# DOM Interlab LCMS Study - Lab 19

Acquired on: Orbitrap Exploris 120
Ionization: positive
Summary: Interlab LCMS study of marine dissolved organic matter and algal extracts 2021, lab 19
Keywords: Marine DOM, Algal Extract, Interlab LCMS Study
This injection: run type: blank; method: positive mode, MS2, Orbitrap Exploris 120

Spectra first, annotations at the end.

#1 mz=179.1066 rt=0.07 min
43.018 18 C2H3O+ (loss of C9H12O)
93.070 11 C7H9+ (loss of C4H6O2)
95.085 22 C7H11+ (loss of C4H4O2)
105.070 10 C8H9+ (loss of C3H6O2)
107.085 11 C8H11+ (loss of C3H4O2)
119.085 16 C9H11+ (loss of C2H4O2)
121.101 15
133.065 9 C9H9O+ (loss of C2H6O)
133.101 25 C10H13+ (loss of CH2O2)
137.060 9 C8H9O2+ (loss of C3H6)
137.096 64
151.112 10 C10H15O+ (loss of CO)
161.096 32 C11H13O+ (loss of H2O)
179.107 100 C11H15O2+ (precursor)
#2 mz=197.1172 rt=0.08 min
81.070 18 C6H9+ (loss of C5H8O3)
95.086 28 C7H11+ (loss of C4H6O3)
107.086 29 C8H11+ (loss of C3H6O3)
109.065 20 C7H9O+ (loss of C4H8O2)
109.101 29 C8H13+ (loss of C3H4O3)
123.080 37
133.101 37 C10H13+ (loss of CH2O2 + H2O)
135.117 40 C10H15+ (loss of CH2O3)
137.096 44
139.075 17
151.075 22 C9H11O2+ (loss of C2H6O)
161.096 23 C11H13O+ (loss of 2 H2O)
179.107 91 C11H15O2+ (loss of H2O)
197.117 100 C11H17O3+ (precursor)
#3 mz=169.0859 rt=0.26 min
43.018 10 C2H3O+ (loss of C7H10O2)
81.070 33 C6H9+ (loss of C3H4O3)
95.085 6 C7H11+ (loss of C2H2O3)
99.080 4 C6H11O+ (loss of C3H2O2)
109.065 100 C7H9O+ (loss of C2H4O2)
109.101 4
111.044 14 C6H7O2+ (loss of C3H6O)
123.080 41
123.117 5
127.075 8 C7H11O2+ (loss of C2H2O)
140.982 4
141.091 5 C8H13O2+ (loss of CO)
151.075 5 C9H11O2+ (loss of H2O)
169.086 24 C9H13O3+ (precursor)
#4 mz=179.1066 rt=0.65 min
43.018 25 C2H3O+ (loss of C9H12O)
95.086 18 C7H11+ (loss of C4H4O2)
105.070 15 C8H9+ (loss of C3H6O2)
109.101 15 C8H13+ (loss of C3H2O2)
119.086 16 C9H11+ (loss of C2H4O2)
121.101 19
128.019 17
133.101 25 C10H13+ (loss of CH2O2)
137.096 65
151.112 16 C10H15O+ (loss of CO)
161.096 31 C11H13O+ (loss of H2O)
167.988 41
176.993 18
179.107 100 C11H15O2+ (precursor)
#5 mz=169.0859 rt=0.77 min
43.018 10 C2H3O+ (loss of C7H10O2)
81.070 35 C6H9+ (loss of C3H4O3)
95.049 4
95.085 7 C7H11+ (loss of C2H2O3)
109.065 100 C7H9O+ (loss of C2H4O2)
109.101 4
111.044 14 C6H7O2+ (loss of C3H6O)
123.080 46
123.117 6
127.075 7 C7H11O2+ (loss of C2H2O)
141.091 6 C8H13O2+ (loss of CO)
149.012 5
151.075 8 C9H11O2+ (loss of H2O)
169.086 26 C9H13O3+ (precursor)
#6 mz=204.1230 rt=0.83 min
60.081 11 C3H10N+ (loss of C6H8O4)
84.044 12 C4H6NO+ (loss of C5H12O3)
84.960 12
85.028 100 C4H5O2+ (loss of C5H13NO2)
109.065 11 C7H9O+ (loss of C2H9NO3)
120.878 17
126.055 19 C6H8NO2+ (loss of C3H10O2)
138.055 18 C7H8NO2+ (loss of C2H10O2)
144.066 9 C6H10NO3+ (loss of C3H8O)
145.049 22 C6H9O4+ (loss of C3H9N)
169.086 7 C9H13O3+ (loss of H2O + NH3)
189.975 7
202.078 66
204.123 71 C9H18NO4+ (precursor)
#7 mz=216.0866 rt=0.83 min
80.049 10 C5H6N+ (loss of C4H8O5)
124.076 32 C7H10NO+ (loss of C2H4O4)
126.055 8 C6H8NO2+ (loss of C3H6O3)
134.853 6
140.071 6 C7H10NO2+ (loss of C2H4O3)
152.071 8 C8H10NO2+ (loss of CH2O2 + H2O)
170.081 100 C8H12NO3+ (loss of CH2O2)
175.879 11
193.890 28
198.076 11 C9H12NO4+ (loss of H2O)
202.078 25
203.081 4
203.086 4
216.087 38 C9H14NO5+ (precursor)
#8 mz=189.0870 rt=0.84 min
84.044 23 C4H6NO+ (loss of C3H7NO3)
101.071 2 C4H9N2O+ (loss of C3H4O3)
126.091 3
129.066 4 C5H9N2O2+ (loss of C2H4O2)
130.050 100 C5H8NO3+ (loss of C2H5NO)
143.082 2 C6H11N2O2+ (loss of CH2O2)
147.077 5 C5H11N2O3+ (loss of C2H2O)
171.077 2 C7H11N2O3+ (loss of H2O)
172.061 10 C7H10NO4+ (loss of NH3)
#9 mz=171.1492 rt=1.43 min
46.065 32 C2H8N+ (loss of C7H11NO)
55.054 10 C4H7+ (loss of C5H12N2O)
69.070 7 C5H9+ (loss of C4H10N2O)
72.044 34 C3H6NO+ (loss of C6H13N)
83.086 19 C6H11+ (loss of C3H8N2O)
89.071 56 C3H9N2O+ (loss of C6H10)
93.070 8 C7H9+ (loss of C2H10N2O)
97.065 6 C6H9O+ (loss of C3H10N2)
111.044 10
111.080 20 C7H11O+ (loss of C2H8N2)
125.096 11
142.982 8
153.091 6
171.149 100 C9H19N2O+ (precursor)
#10 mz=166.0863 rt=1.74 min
84.960 11
102.970 2
107.049 2 C7H7O+ (loss of C2H5NO)
120.081 100 C8H10N+ (loss of CH2O2)
131.049 4 C9H7O+ (loss of H2O + NH3)
137.987 3
138.055 2
142.978 4
149.060 2 C9H9O2+ (loss of NH3)
166.086 11 C9H12NO2+ (precursor)
#11 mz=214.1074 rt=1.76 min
74.024 17 C2H4NO2+ (loss of C8H12O2)
80.049 17 C5H6N+ (loss of C5H10O4)
95.049 10
95.085 16 C7H11+ (loss of C3H5NO4)
105.045 13
122.096 44 C8H12N+ (loss of C2H4O4)
126.055 17 C6H8NO2+ (loss of C4H8O2)
141.000 36
150.091 16 C9H12NO+ (loss of CH2O2 + H2O)
154.086 10 C8H12NO2+ (loss of C2H4O2)
158.027 24
168.102 95 C9H14NO2+ (loss of CH2O2)
196.097 13 C10H14NO3+ (loss of H2O)
214.107 100 C10H16NO4+ (precursor)
#12 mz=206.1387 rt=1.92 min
58.065 8 C3H8N+ (loss of C6H12O4)
69.070 5 C5H9+ (loss of C4H11NO4)
74.024 10 C2H4NO2+ (loss of C7H16O2)
76.076 100 C3H10NO+ (loss of C6H10O3)
84.044 3 C4H6NO+ (loss of C5H14O3)
85.065 4 C5H9O+ (loss of C4H11NO3)
95.049 3 C6H7O+ (loss of C3H13NO3)
102.055 23 C4H8NO2+ (loss of C5H12O2)
103.075 6 C5H11O2+ (loss of C4H9NO2)
116.053 4
170.117 17 C9H16NO2+ (loss of 2 H2O)
188.128 27 C9H18NO3+ (loss of H2O)
202.078 20
206.139 78 C9H20NO4+ (precursor)
#13 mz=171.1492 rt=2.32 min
46.065 31 C2H8N+ (loss of C7H11NO)
55.054 6 C4H7+ (loss of C5H12N2O)
69.070 6 C5H9+ (loss of C4H10N2O)
72.044 32 C3H6NO+ (loss of C6H13N)
83.086 18 C6H11+ (loss of C3H8N2O)
88.953 7
89.071 55 C3H9N2O+ (loss of C6H10)
93.070 6 C7H9+ (loss of C2H10N2O)
97.065 6 C6H9O+ (loss of C3H10N2)
111.044 11
111.080 16 C7H11O+ (loss of C2H8N2)
125.060 6
125.096 10
171.149 100 C9H19N2O+ (precursor)
#14 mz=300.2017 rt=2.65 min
59.049 4
89.060 100 C4H9O2+
133.086 59 C6H13O3+ (loss of C6H17NO4)
177.112 16
195.123 3
239.149 4
283.175 45 C12H27O7+ (loss of NH3)
#15 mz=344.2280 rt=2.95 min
59.049 3
87.044 3
89.060 100 C4H9O2+
133.086 64 C6H13O3+
177.112 16 C8H17O4+ (loss of C6H17NO4)
202.078 5
221.138 2
239.149 3
283.175 3
327.201 31 C14H31O8+ (loss of NH3)
#16 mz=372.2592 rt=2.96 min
59.049 2
89.060 100 C4H9O2+
133.086 80 C6H13O3+
177.112 25 C8H17O4+ (loss of C8H21NO4)
195.123 3
202.078 41
203.081 3
203.086 4
221.139 3
222.969 3
239.149 5 C10H23O6+ (loss of C6H15NO2)
283.175 5 C12H27O7+ (loss of C4H11NO)
327.201 68 C14H31O8+ (loss of C2H7N)
372.259 8 C16H38NO8+ (precursor)
#17 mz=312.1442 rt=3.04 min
74.024 22 C2H4NO2+
80.049 8 C5H6N+
88.039 11 C3H6NO2+
95.085 14 C7H11+
126.055 8 C6H8NO2+ (loss of C9H14O4)
161.096 19 C11H13O+ (loss of C4H9NO5)
175.112 9 C12H15O+ (loss of C3H7NO5)
193.122 17 C12H17O2+ (loss of C3H5NO4)
202.078 12
202.123 9 C13H16NO+ (loss of C2H6O5)
220.133 17 C13H18NO2+ (loss of C2H4O4)
248.128 20 C14H18NO3+ (loss of CH2O2 + H2O)
266.139 89 C14H20NO4+ (loss of CH2O2)
312.144 100 C15H22NO6+ (precursor)
#18 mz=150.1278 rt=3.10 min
91.054 100 C7H7+ (loss of C3H9N)
116.966 7
119.085 61 C9H11+ (loss of CH5N)
139.982 9
144.961 2
150.128 40 C10H16N+ (precursor)
#19 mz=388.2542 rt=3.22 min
87.044 3
89.060 100 C4H9O2+
133.086 60 C6H13O3+
177.112 19 C8H17O4+
202.078 10
371.228 23 C16H35O9+ (loss of NH3)
#20 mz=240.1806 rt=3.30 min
59.049 75 C3H7O+ (loss of C7H19NO4)
89.060 6 C4H9O2+ (loss of C6H17NO3)
103.075 100 C5H11O2+ (loss of C5H15NO3)
133.086 3
147.102 17 C7H15O3+ (loss of C3H11NO2)
194.944 2
195.123 3
202.078 13
216.915 3
217.959 3
223.154 13 C10H23O5+ (loss of NH3)
240.179 3 C10H26NO5+ (precursor)

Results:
1 (179.1066): Ion formula C11H15O2+; adduct and structure open. Likely class: Organooxygen compounds. Confidence 1.00.
2 (197.1172): Formula C11H16O3, ion [M+H]+. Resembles Loliolide (CC1(C)CC(O)CC2(C)OC(=O)C=C12) but not peak for peak; possibly an isomer.
3 (169.0859): Ion C9H13O3+, likely [M+H]+ of C9H12O3; structure open. Confidence 0.82.
Structure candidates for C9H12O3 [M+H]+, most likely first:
- 0.27 3-methyl-2-(3-oxobutyl)-2H-furan-5-one, CC(=O)CCC1OC(=O)C=C1C
- 0.14 3,5-dimethyl-5-(2-oxopropyl)furan-2-one, CC(=O)CC1(C)C=C(C)C(=O)O1
- 0.05 CC(=O)CCC1=C(C)COC1=O (in silico)
- 0.54 other
4 (179.1066): Ion formula C11H15O2+; adduct and structure open. Likely class: Organooxygen compounds.
5 (169.0859): Ion C9H13O3+, likely [M+H]+ of C9H12O3; structure open.
Structure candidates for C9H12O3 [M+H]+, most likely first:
- 0.27 3-methyl-2-(3-oxobutyl)-2H-furan-5-one, CC(=O)CCC1OC(=O)C=C1C
- 0.14 3,5-dimethyl-5-(2-oxopropyl)furan-2-one, CC(=O)CC1(C)C=C(C)C(=O)O1
- 0.05 CC(=O)CCC1=C(C)COC1=O (in silico)
- 0.54 other
6 (204.1230): Ion formula C9H18NO4+; adduct and structure open. Confidence 1.00.
7 (216.0866): Ion C9H14NO5+, likely [M+H]+ of C9H13NO5; structure open. Likely class: Carboxylic acids and derivatives.
8 (189.0870): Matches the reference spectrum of Aceglutamide. Formula C7H12N2O4, ion [M+H]+, structure CC(=O)NC(CCC(N)=O)C(=O)O. Belongs to Organic acids and derivatives > Carboxylic acids and derivatives.
9 (171.1492): Ion C9H19N2O+, likely [M+H]+ of C9H18N2O; structure open.
Structure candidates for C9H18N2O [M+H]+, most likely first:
- 0.36 3-Cyclohexyl-1,1-dimethylurea, CN(C)C(=O)NC1CCCCC1
- 0.64 other
10 (166.0863): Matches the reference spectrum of Phenylalanine. Formula C9H11NO2, ion [M+H]+, structure NC(Cc1ccccc1)C(=O)O. Compound class: Organic acids and derivatives > Carboxylic acids and derivatives.
11 (214.1074): Putatively kainic acid (C10H15NO4, [M+H]+): C=C(C)C1CNC(C(=O)O)C1CC(=O)O. Belongs to Carboxylic acids and derivatives.
12 (206.1387): C9H19NO4, seen as [M+H]+. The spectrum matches Dexpanthenol, CC(C)(CO)C(O)C(=O)NCCCO (MSI level 2). (Lipids and lipid-like molecules / Fatty Acyls)
13 (171.1492): Ion C9H19N2O+, likely [M+H]+ of C9H18N2O; structure open.
Structure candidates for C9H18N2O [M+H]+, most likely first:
- 0.36 3-Cyclohexyl-1,1-dimethylurea, CN(C)C(=O)NC1CCCCC1
- 0.64 other
14 (300.2017): C12H26O7, seen as [M+NH4]+; assigned to Hexaethylene glycol, OCCOCCOCCOCCOCCOCCO. Likely class: Organooxygen compounds. Confidence 0.95.
Structure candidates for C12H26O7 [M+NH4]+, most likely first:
- 0.95 Hexaethylene glycol, OCCOCCOCCOCCOCCOCCO
- 0.05 other
15 (344.2280): C14H30O8, seen as [M+NH4]+; assigned to heptaethylene glycol, OCCOCCOCCOCCOCCOCCOCCO. Likely class: Organooxygen compounds.
Structure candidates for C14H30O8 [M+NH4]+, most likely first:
- 0.96 heptaethylene glycol, OCCOCCOCCOCCOCCOCCOCCO
- 0.04 other
16 (372.2592): Ion C16H38NO8+, likely [M+NH4]+ of C16H34O8; structure open. Likely class: Organooxygen compounds.
Structure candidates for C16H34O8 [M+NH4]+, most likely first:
- 0.20 CCOCCOCCOCCOCCOCCOCCOCCO
- 0.80 other
17 (312.1442): 3-Pyrrolidineacetic acid, 2-carboxy-4-[(1Z,3E,5R)-5-carboxy-1-methyl-1,3-hexadien-1-yl]-, (2S,3S,4S)-, C15H21NO6, [M+H]+, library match (level 2). SMILES O=C(O)CC1C(C(C)=CC=CC(C)C(=O)O)CNC1C(=O)O. Class: Carboxylic acids and derivatives.
18 (150.1278): Ion formula C10H16N+; adduct and structure open.
19 (388.2542): C16H34O9, seen as [M+NH4]+; assigned to Octaethylene glycol, OCCOCCOCCOCCOCCOCCOCCOCCO. Likely class: Organooxygen compounds. Confidence 0.90.
Structure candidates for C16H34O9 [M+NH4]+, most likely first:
- 0.90 Octaethylene glycol, OCCOCCOCCOCCOCCOCCOCCOCCO
- 0.10 other
20 (240.1806): C10H22O5, seen as [M+NH4]+; assigned to Tetraglyme, COCCOCCOCCOCCOC. Confidence 0.98.
Structure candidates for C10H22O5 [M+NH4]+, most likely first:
- 0.98 Tetraglyme, COCCOCCOCCOCCOC
- 0.02 other
